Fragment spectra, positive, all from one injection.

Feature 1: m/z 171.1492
72.0445 / 242 C3H6NO+ loss of C6H13N
83.0856 / 55 C6H11+ loss of C3H8N2O
89.0708 / 484 C3H9N2O+ loss of C6H10
112.8958 / 71
129.1035 / 64
171.1493 / 999 precursor
What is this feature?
Likely formula C9H18N2O ([M+H]+, ion C9H19N2O+). (p = 0.94). tR 805 s.
Structure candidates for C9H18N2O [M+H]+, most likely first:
3-Cyclohexyl-1,1-dimethylurea, CN(C)C(=O)NC1CCCCC1: 0.25
not listed: 0.75

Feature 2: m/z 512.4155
57.0701 / 27
71.0856 / 52 C5H11+
89.0597 / 999 C4H9O2+
133.0860 / 798 C6H13O3+
177.1123 / 155 C8H17O4+
303.2240 / 25
327.2016 / 32
What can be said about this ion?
Likely formula C26H54O8 ([M+NH4]+, ion C26H58NO8+). Class: Organooxygen compounds. (p = 0.93). tR 821 s.
Structure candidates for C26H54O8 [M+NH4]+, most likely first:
Dodecylheptaglycol, CCCCCCCCCCCCOCCOCCOCCOCCOCCOCCOCCO: 0.16
CCCCCCCCCCC(C)OCCOCCOCCOCCOCCOCCOCCO (in silico): 0.04
not listed: 0.80

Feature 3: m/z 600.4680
71.0855 / 23
87.0441 / 51 C4H7O2+
89.0597 / 999 C4H9O2+
130.0862 / 41
131.0705 / 27
133.0860 / 686 C6H13O3+
177.1124 / 103 C8H17O4+
Annotation?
Polidocanol, CCCCCCCCCCCCOCCOCCOCCOCCOCCOCCOCCOCCOCCO or a close isomer (C30H62O10, [M+NH4]+). Class: Organooxygen compounds. (p = 0.92). tR 823 s.
Structure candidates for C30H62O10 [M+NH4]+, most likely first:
Polidocanol, CCCCCCCCCCCCOCCOCCOCCOCCOCCOCCOCCOCCOCCO: 0.42
not listed: 0.58

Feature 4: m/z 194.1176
58.0653 / 121 C3H8N+
86.0276 / 51
105.9485 / 55
121.0304 / 49
135.0439 / 319 C8H7O2+ loss of C3H9N
194.1179 / 999 precursor
Identity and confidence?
Likely formula C11H15NO2 ([M+H]+, ion C11H16NO2+). (p = 0.92). tR 822 s.

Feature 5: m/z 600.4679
57.0702 / 23
71.0857 / 20
85.1011 / 34
87.0442 / 27
89.0598 / 999 C4H9O2+
130.0863 / 33
131.0705 / 30
133.0860 / 763 C6H13O3+
177.1121 / 157 C8H17O4+
298.2413 / 20
303.2199 / 24
Which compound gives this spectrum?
Polidocanol, CCCCCCCCCCCCOCCOCCOCCOCCOCCOCCOCCOCCOCCO or a close isomer (C30H62O10, [M+NH4]+). Class: Organooxygen compounds. (p = 0.92). tR 804 s.
Structure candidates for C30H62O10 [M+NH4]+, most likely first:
Polidocanol, CCCCCCCCCCCCOCCOCCOCCOCCOCCOCCOCCOCCOCCO: 0.42
not listed: 0.58

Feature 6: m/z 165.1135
53.0404 / 38
59.0606 / 388 C2H7N2+
59.9394 / 41
79.8972 / 38
83.0604 / 727 C4H7N2+ loss of C4H6N2
100.8607 / 62
107.0605 / 336 C6H7N2+ loss of C2H6N2
110.9351 / 51
123.0916 / 52 C7H11N2+ loss of CH2N2
124.0870 / 999 C6H10N3+ loss of C2H3N
148.0870 / 555 C8H10N3+ loss of NH3
165.1136 / 652 precursor
What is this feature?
The ion is C8H13N4+. (p = 1.00). tR 821 s.

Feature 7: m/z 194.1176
58.0653 / 119 C3H8N+
112.1474 / 51
135.0441 / 211 C8H7O2+ loss of C3H9N
152.1182 / 106
194.1178 / 999 precursor
What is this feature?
Likely formula C11H15NO2 ([M+H]+, ion C11H16NO2+). (p = 0.93). tR 812 s.
Structure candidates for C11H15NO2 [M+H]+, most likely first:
1,3-Benzodioxolylbutanamine, CCC(N)Cc1ccc2c(c1)OCO2: 0.26
not listed: 0.74

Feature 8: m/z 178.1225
58.0654 / 149 C3H8N+
76.9687 / 55
88.0213 / 56
119.0489 / 269 C8H7O+ loss of C3H9N
153.9471 / 56
161.0934 / 62
178.1227 / 999 precursor
Identity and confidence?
The ion is C11H16NO+. (p = 1.00). tR 814 s.
Structure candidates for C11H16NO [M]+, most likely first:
trimethyl(phenacyl)azanium, C[N+](C)(C)CC(=O)c1ccccc1: 0.25
(2-formylphenyl)methyl-trimethylazanium, C[N+](C)(C)Cc1ccccc1C=O: 0.11
trimethyl-(4-methylbenzoyl)azanium, Cc1ccc(C(=O)[N+](C)(C)C)cc1: 0.05
not listed: 0.59

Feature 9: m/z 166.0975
124.0870 / 999 C6H10N3+ loss of C2H2O
125.0711 / 116 C6H9N2O+ loss of C2H3N
148.0869 / 31
166.0976 / 839 precursor
Annotation?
Likely formula C8H11N3O ([M+H]+, ion C8H12N3O+). Class: Organonitrogen compounds. (p = 1.00). tR 817 s.
Structure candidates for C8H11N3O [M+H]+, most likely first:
N-(4,6-dimethylpyrimidin-2-yl)acetamide, CC(=O)Nc1nc(C)cc(C)n1: 0.05
N-(2,5-dimethylpyrimidin-4-yl)acetamide, CC(=O)Nc1nc(C)ncc1C (in silico): 0.05
not listed: 0.90

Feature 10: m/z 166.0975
124.0870 / 999 C6H10N3+ loss of C2H2O
125.0710 / 117 C6H9N2O+ loss of C2H3N
148.0870 / 60 C8H10N3+ loss of H2O
166.0976 / 806 precursor
What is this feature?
The ion is C8H12N3O+. Class: Organonitrogen compounds. (p = 1.00). tR 808 s.

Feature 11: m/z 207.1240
83.0604 / 74 C4H7N2+
124.0870 / 137 C6H10N3+ loss of C4H5NO
148.0870 / 148 C8H10N3+ loss of C2H5NO
165.1137 / 999 C8H13N4+ loss of C2H2O
166.0976 / 199 C8H12N3O+ loss of C2H3N
207.1242 / 212 precursor
Which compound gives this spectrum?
Likely formula C10H14N4O ([M+H]+, ion C10H15N4O+). (p = 0.81). tR 822 s.

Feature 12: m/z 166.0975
124.0870 / 999 C6H10N3+ loss of C2H2O
125.0709 / 101 C6H9N2O+ loss of C2H3N
148.0869 / 42 C8H10N3+ loss of H2O
166.0976 / 739 precursor
Annotation?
Likely formula C8H11N3O ([M+H]+, ion C8H12N3O+). Class: Organonitrogen compounds. (p = 1.00). tR 798 s.
Structure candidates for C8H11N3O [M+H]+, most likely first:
N-(4,6-dimethylpyrimidin-2-yl)acetamide, CC(=O)Nc1nc(C)cc(C)n1: 0.05
N-(2,5-dimethylpyrimidin-4-yl)acetamide, CC(=O)Nc1nc(C)ncc1C (in silico): 0.05
not listed: 0.90

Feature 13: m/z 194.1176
58.0653 / 103 C3H8N+
111.0884 / 47
135.0439 / 224 C8H7O2+ loss of C3H9N
152.1182 / 82
194.1177 / 999 precursor
What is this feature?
Likely formula C11H15NO2 ([M+H]+, ion C11H16NO2+). (p = 0.94). tR 802 s.
Structure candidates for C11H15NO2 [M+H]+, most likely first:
1,3-Benzodioxolylbutanamine, CCC(N)Cc1ccc2c(c1)OCO2: 0.14
not listed: 0.86

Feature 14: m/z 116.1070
57.0701 / 107 C4H9+ loss of C2H5NO
60.0446 / 999 C2H6NO+ loss of C4H8
69.0641 / 44
70.0652 / 258 C4H8N+ loss of C2H6O
89.8654 / 48
116.1071 / 83 precursor
What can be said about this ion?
The ion is C6H14NO+. Class: Carboxylic acids and derivatives. (p = 1.00). tR 820 s.

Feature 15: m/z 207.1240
83.0604 / 64 C4H7N2+
124.0870 / 130 C6H10N3+ loss of C4H5NO
125.0711 / 25
148.0870 / 158 C8H10N3+ loss of C2H5NO
165.1136 / 999 C8H13N4+ loss of C2H2O
166.0975 / 192 C8H12N3O+ loss of C2H3N
207.1241 / 215 precursor
What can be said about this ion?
Likely formula C10H14N4O ([M+H]+, ion C10H15N4O+). (p = 0.81). tR 803 s.

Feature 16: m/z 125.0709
50.0416 / 12
83.0602 / 22 C4H7N2+ loss of C2H2O
84.0444 / 469 C4H6NO+ loss of C2H3N
88.1032 / 12
121.0632 / 13
125.0710 / 999 precursor
Best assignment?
The ion is C6H9N2O+. (p = 0.99). tR 826 s.

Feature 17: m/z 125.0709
70.1009 / 10
83.0320 / 12
83.0603 / 29 C4H7N2+ loss of C2H2O
84.0444 / 395 C4H6NO+ loss of C2H3N
107.0605 / 12
125.0710 / 999 precursor
Best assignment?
The ion is C6H9N2O+. (p = 1.00). tR 807 s.

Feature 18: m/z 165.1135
50.9185 / 51
59.0606 / 460 C2H7N2+
83.0603 / 981 C4H7N2+ loss of C4H6N2
107.0603 / 464 C6H7N2+ loss of C2H6N2
122.1482 / 44
123.0917 / 55 C7H11N2+ loss of CH2N2
124.0869 / 999 C6H10N3+ loss of C2H3N
143.9927 / 47
148.0869 / 628 C8H10N3+ loss of NH3
159.1392 / 43
165.1136 / 901 precursor
What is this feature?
The ion is C8H13N4+. (p = 1.00). tR 811 s.

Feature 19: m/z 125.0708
77.1087 / 13
83.0605 / 18
84.0444 / 495 C4H6NO+ loss of C2H3N
92.0901 / 13
97.0760 / 18
125.0710 / 999 precursor
What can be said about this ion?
The ion is C6H9N2O+. (p = 1.00). tR 816 s.

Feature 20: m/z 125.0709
83.0604 / 22 C4H7N2+ loss of C2H2O
84.0444 / 403 C4H6NO+ loss of C2H3N
97.0186 / 11
103.9224 / 12
107.0605 / 14
125.0710 / 999 precursor
What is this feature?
The ion is C6H9N2O+. (p = 1.00). tR 797 s.

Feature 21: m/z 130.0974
57.0702 / 999 C4H9+ loss of CH3N3O
59.0606 / 549 C2H7N2+ loss of C3H5NO
74.0965 / 945 C4H12N+ loss of CN2O
87.0553 / 258 C3H7N2O+ loss of C2H5N
107.8741 / 241
What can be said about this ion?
Likely formula C5H11N3O ([M+H]+, ion C5H12N3O+). (p = 0.92). tR 818 s.

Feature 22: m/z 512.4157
57.0700 / 23
89.0597 / 999 C4H9O2+
133.0860 / 744 C6H13O3+
177.1124 / 151 C8H17O4+
303.2148 / 46
327.2008 / 44 C14H31O8+
Best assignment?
Likely formula C26H54O8 ([M+NH4]+, ion C26H58NO8+). Class: Organooxygen compounds. (p = 0.92). tR 811 s.
Structure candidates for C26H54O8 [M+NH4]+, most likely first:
Dodecylheptaglycol, CCCCCCCCCCCCOCCOCCOCCOCCOCCOCCOCCO: 0.16
CCCCCCCCCCC(C)OCCOCCOCCOCCOCCOCCOCCO (in silico): 0.04
not listed: 0.80

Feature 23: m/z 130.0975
57.0701 / 989 C4H9+ loss of CH3N3O
59.0606 / 597 C2H7N2+ loss of C3H5NO
74.0965 / 999 C4H12N+ loss of CN2O
What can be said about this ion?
The ion is C5H12N3O+. (p = 0.99). tR 808 s.

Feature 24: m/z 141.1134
50.9791 / 33
58.0652 / 60 C3H8N+ loss of C3H5N3
61.9100 / 30
71.0604 / 36 C3H7N2+ loss of C3H6N2
85.0761 / 288 C4H9N2+ loss of C2H4N2
98.0712 / 183 C4H8N3+ loss of C2H5N
112.0870 / 679 C5H10N3+ loss of CH3N
141.1134 / 999 precursor
What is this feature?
Putatively Methenamine (C6H12N4, [M+H]+): C1N2CN3CN1CN(C2)C3. (Triazinanes). tR 798 s.

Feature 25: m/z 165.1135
53.9689 / 39
59.0605 / 472 C2H7N2+
83.0604 / 975 C4H7N2+ loss of C4H6N2
107.0604 / 434 C6H7N2+ loss of C2H6N2
124.0870 / 999 C6H10N3+ loss of C2H3N
148.0869 / 562 C8H10N3+ loss of NH3
161.8318 / 57
165.1136 / 959 precursor
Which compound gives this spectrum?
The ion is C8H13N4+. (p = 1.00). tR 802 s.

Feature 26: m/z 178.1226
58.0653 / 150 C3H8N+
88.0216 / 113
104.9405 / 61
119.0493 / 284 C8H7O+ loss of C3H9N
178.1227 / 999 precursor
Annotation?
The ion is C11H16NO+. (p = 1.00). tR 804 s.
Structure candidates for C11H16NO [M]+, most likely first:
trimethyl(phenacyl)azanium, C[N+](C)(C)CC(=O)c1ccccc1: 0.25
(2-formylphenyl)methyl-trimethylazanium, C[N+](C)(C)Cc1ccccc1C=O: 0.11
trimethyl-(4-methylbenzoyl)azanium, Cc1ccc(C(=O)[N+](C)(C)C)cc1: 0.05
not listed: 0.59

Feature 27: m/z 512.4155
71.0856 / 38
85.1012 / 28
87.0440 / 21
89.0597 / 999 C4H9O2+
133.0859 / 776 C6H13O3+
177.1124 / 200 C8H17O4+
239.1489 / 30
303.2139 / 24
327.2013 / 48 C14H31O8+
Identity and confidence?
Likely formula C26H54O8 ([M+NH4]+, ion C26H58NO8+). Class: Organooxygen compounds. (p = 0.92). tR 802 s.
Structure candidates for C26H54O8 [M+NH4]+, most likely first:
Dodecylheptaglycol, CCCCCCCCCCCCOCCOCCOCCOCCOCCOCCOCCO: 0.16
CCCCCCCCCCC(C)OCCOCCOCCOCCOCCOCCOCCO (in silico): 0.04
not listed: 0.80

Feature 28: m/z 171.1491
66.0900 / 48
72.0444 / 207 C3H6NO+ loss of C6H13N
89.0709 / 469 C3H9N2O+ loss of C6H10
144.1064 / 50
171.1492 / 999 precursor
Annotation?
Likely formula C9H18N2O ([M+H]+, ion C9H19N2O+). (p = 0.94). tR 795 s.
Structure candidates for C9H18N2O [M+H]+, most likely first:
3-Cyclohexyl-1,1-dimethylurea, CN(C)C(=O)NC1CCCCC1: 0.12
not listed: 0.88

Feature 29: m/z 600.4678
71.0855 / 26
89.0597 / 999 C4H9O2+
131.0699 / 28
133.0859 / 671 C6H13O3+
177.1124 / 117 C8H17O4+
303.2213 / 131
501.2045 / 21
Identity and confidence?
Polidocanol, CCCCCCCCCCCCOCCOCCOCCOCCOCCOCCOCCOCCOCCO or a close isomer (C30H62O10, [M+NH4]+). Class: Organooxygen compounds. (p = 0.96). tR 813 s.
Structure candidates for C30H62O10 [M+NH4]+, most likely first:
Polidocanol, CCCCCCCCCCCCOCCOCCOCCOCCOCCOCCOCCOCCOCCO: 0.43
not listed: 0.57

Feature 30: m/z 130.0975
57.0701 / 981 C4H9+ loss of CH3N3O
59.0605 / 698 C2H7N2+ loss of C3H5NO
60.0102 / 206
73.0760 / 204 C3H9N2+ loss of C2H3NO
74.0964 / 999 C4H12N+ loss of CN2O
78.9491 / 199
Which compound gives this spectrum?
The ion is C5H12N3O+. (p = 0.99). tR 799 s.

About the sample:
Sample origin: Komagataella phaffii
MS platform: Q Exactive HF
Preparation in this study: HILIC separation on ACQUITY UPLC BEH Amide column (2.1x100 mm, 1.7 um); A: water, 10 mM ammonium formate, 0.1% formic acid; B: 80% acetonitrile, same additives; Q Exactive HF, data-dependent MS/MS.
Carbon isotope: 12C (unlabelled)
Method: HILIC BEH Amide, positive mode, ddMS2, Q Exactive HF
Data set: Komagataella phaffii metabolites BEH Amide 10mM HCOONH4 15min
